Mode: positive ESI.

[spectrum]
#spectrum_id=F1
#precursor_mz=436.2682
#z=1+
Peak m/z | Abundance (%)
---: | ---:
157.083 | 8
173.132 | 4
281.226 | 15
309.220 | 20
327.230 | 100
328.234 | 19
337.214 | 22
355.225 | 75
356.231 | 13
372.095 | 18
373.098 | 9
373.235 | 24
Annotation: Ion C24H38NO6+, likely [M+NH4]+ of C24H34O6; structure open. (p = 0.94). RT 547 s.
Candidates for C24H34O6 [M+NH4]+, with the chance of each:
CC(C)C1=CC23CCC4C(C)(C(=O)O)CCCC4(C)C2CC1C(C(=O)O)C3C(=O)O 41%
CC(C)C1=CC23CCC4C(C)(C(=O)O)CCCC4(C)C2CC1C(OC=O)C3C(=O)O 11%
CC(C)C12C=C3C(CC4C(C)(C(=O)O)CCCC4(C)C3CC1)C(C(=O)O)C2C(=O)O 7%
CC(C)C1=CC23CCC4C(C)(C(=O)O)CCCC4(C)C2CC1C(OC=O)C3OC=O 4%
O=C(O)C1(CCCCCc2cc(O)c(O)cc2CCCCCC2(C(=O)O)CC2)CC1 3%
other 34%
Annotated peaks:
m/z 373.235 C23H33O4+ (CH5NO2 lost)
m/z 355.225 C23H31O3+ (CH7NO3 lost)
m/z 337.214 C23H29O2+ (CH9NO4 lost)
m/z 327.230 C22H31O2+
m/z 309.220 C22H29O+
m/z 281.226 C21H29+
m/z 173.132 C13H17+

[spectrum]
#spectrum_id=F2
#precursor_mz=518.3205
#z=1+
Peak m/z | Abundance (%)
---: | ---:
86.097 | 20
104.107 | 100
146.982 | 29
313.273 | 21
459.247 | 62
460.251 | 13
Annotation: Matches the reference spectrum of LPC 16:0: C24H50NO7P, ion [M+Na]+. RT 559 s.
Annotated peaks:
m/z 459.247 C21H41NaO7P+ (C3H9N lost)
m/z 313.273 C19H37O3+
m/z 146.982 C2H5NaO4P+
m/z 104.107 C5H14NO+
m/z 86.097 C5H12N+

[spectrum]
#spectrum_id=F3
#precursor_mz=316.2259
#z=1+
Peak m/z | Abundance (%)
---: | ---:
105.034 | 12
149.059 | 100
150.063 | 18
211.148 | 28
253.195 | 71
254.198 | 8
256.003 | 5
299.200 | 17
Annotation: Ion C20H30NO2+, likely [M+NH4]+ of C20H26O2; structure open. (p = 0.95). RT 560 s.
Candidates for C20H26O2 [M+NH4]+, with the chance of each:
CC(C)c1ccc2c(c1)CC1OC(=O)C3(C)CCCC2(C)C13 10%
CC(C)c1ccc2c(c1)CCC1C3(C)CCCC21C(=O)OC3 (in silico) 6%
other 84%
Annotated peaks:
m/z 299.200 C20H27O2+ (NH3 lost)
m/z 253.195 C19H25+ (CH5NO2 lost)
m/z 211.148 C16H19+
m/z 149.059 C9H9O2+
m/z 105.034 C7H5O+

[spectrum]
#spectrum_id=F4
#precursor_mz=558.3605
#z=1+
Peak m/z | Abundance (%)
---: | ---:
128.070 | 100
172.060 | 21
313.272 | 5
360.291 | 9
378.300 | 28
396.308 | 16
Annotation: Ion C29H52NO9+, likely [M+H]+ of C29H51NO9; structure open. Class: Fatty Acyls. (p = 0.93). RT 564 s.
Candidates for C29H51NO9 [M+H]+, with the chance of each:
Epicoccamide, CC(CCCCCCCCCCCCCCOC1OC(CO)C(O)C(O)C1O)C(O)=C1C(=O)C(C)N(C)C1=O 53%
other 47%
Annotated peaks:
m/z 378.300 C23H40NO3+
m/z 360.291 C23H38NO2+
m/z 313.272 C19H37O3+
m/z 172.060 C7H10NO4+
m/z 128.070 C6H10NO2+

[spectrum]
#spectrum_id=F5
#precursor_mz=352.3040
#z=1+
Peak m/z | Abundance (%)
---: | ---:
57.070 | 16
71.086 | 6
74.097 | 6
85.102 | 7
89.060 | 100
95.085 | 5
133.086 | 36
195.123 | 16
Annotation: Ion C18H42NO5+, likely [M+NH4]+ of C18H38O5; structure open. (p = 0.93). RT 572 s.
Candidates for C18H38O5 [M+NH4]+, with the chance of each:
2-[2-[2-(2-decoxyethoxy)ethoxy]ethoxy]ethanol, CCCCCCCCCCOCCOCCOCCOCCO 37%
2-[2-[2-[2-(8-methylnonoxy)ethoxy]ethoxy]ethoxy]ethanol, CC(C)CCCCCCCOCCOCCOCCOCCO 5%
other 58%
Annotated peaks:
m/z 195.123 C8H19O5+
m/z 95.085 C7H11+
m/z 85.102 C6H13+
m/z 71.086 C5H11+
m/z 57.070 C4H9+

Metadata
Listed for the study as a whole: Bacteria, Fungi
Acquired on: Q Exactive Plus
Preparation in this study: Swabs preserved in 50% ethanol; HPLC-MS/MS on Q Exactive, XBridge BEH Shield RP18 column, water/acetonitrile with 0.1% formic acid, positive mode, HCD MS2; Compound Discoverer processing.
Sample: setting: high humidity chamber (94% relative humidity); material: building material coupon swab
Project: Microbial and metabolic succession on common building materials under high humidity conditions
